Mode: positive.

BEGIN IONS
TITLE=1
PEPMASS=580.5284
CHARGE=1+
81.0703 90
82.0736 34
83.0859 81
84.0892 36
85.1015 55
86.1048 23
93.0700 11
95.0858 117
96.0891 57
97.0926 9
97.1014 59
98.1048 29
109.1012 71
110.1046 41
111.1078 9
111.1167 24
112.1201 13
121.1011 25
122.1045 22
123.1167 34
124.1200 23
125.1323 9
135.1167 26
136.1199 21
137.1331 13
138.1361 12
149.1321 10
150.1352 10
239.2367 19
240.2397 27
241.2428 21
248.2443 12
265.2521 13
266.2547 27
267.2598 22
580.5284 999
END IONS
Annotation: Composition C36H70NO4+; not identified further. This ion alone may not settle the call. Confidence 0.96. It comes off at 17.3 min. Collision energy 25.

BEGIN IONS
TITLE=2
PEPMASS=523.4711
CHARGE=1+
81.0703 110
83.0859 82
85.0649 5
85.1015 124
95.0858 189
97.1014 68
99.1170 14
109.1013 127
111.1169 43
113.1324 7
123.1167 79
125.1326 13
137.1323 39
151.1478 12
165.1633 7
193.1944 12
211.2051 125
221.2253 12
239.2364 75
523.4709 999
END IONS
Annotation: Best ion formula, uncertain: C33H63O4+. Confidence 0.66. It comes off at 17.3 min. Collision energy 25.

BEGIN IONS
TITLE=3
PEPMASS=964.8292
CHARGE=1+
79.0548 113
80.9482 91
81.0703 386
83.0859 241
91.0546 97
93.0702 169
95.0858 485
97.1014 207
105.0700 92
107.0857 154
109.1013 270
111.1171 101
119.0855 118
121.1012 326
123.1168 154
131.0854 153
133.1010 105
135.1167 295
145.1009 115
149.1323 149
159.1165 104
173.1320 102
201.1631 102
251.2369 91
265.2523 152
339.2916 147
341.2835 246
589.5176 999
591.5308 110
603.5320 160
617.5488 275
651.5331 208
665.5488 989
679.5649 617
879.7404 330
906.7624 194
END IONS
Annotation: Lipid: TG 59:7 (C62H106O6, [M+NH4]+). It comes off at 17.3 min. Collision energy 25.

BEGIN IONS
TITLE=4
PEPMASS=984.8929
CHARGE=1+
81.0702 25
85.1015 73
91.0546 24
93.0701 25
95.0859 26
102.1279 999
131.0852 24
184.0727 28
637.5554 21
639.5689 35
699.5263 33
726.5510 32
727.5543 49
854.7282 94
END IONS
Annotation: Composition C63H118NO6+; not identified further. Likely class: Glycerolipids. Confidence 0.90. It comes off at 17.4 min. Collision energy 25.

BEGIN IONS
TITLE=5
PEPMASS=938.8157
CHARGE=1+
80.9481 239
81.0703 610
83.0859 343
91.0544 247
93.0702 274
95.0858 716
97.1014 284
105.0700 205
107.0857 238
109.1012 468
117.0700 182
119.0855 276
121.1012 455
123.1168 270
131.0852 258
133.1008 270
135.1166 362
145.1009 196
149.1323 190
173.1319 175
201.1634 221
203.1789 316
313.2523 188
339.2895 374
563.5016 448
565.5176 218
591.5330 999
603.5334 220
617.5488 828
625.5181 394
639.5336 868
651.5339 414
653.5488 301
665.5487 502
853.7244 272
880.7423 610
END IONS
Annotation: [M+NH4]+ of TG 57:6, C60H104O6 (rule-based lipid annotation). It comes off at 17.4 min. Collision energy 25.

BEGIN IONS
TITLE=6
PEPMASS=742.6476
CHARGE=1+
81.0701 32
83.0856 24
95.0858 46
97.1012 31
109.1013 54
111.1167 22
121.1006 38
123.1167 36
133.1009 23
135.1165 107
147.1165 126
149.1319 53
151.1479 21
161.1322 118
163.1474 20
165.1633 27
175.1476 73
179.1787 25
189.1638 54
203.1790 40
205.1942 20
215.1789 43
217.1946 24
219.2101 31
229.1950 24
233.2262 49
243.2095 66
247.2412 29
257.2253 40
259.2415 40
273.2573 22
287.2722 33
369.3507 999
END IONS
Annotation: Lipid: CE 24:6 (C51H80O2, [M+NH4]+). It comes off at 17.4 min. Collision energy 25.

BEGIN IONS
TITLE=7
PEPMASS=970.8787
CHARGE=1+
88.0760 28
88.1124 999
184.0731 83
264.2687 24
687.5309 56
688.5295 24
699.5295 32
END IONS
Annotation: Composition C62H116NO6+; not identified further. Likely class: Glycerolipids. Confidence 0.97. It comes off at 17.4 min. Collision energy 25.

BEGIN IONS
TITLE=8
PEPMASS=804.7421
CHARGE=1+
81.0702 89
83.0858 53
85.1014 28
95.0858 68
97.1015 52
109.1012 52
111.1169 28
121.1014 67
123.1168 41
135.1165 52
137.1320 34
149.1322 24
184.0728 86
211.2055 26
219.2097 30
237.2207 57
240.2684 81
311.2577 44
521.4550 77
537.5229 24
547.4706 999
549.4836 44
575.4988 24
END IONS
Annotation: Likely formula C51H94O5 ([M+NH4]+, ion C51H98NO5+). Confidence 0.98. It comes off at 17.4 min. Collision energy 25.

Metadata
Organism or sample type: Homo sapiens
Mass spectrometer: ABI Sciex 6600 TripleTOF
Material: Cultured cells
Strain: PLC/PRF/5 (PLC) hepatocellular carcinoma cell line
Genotype: wild type
This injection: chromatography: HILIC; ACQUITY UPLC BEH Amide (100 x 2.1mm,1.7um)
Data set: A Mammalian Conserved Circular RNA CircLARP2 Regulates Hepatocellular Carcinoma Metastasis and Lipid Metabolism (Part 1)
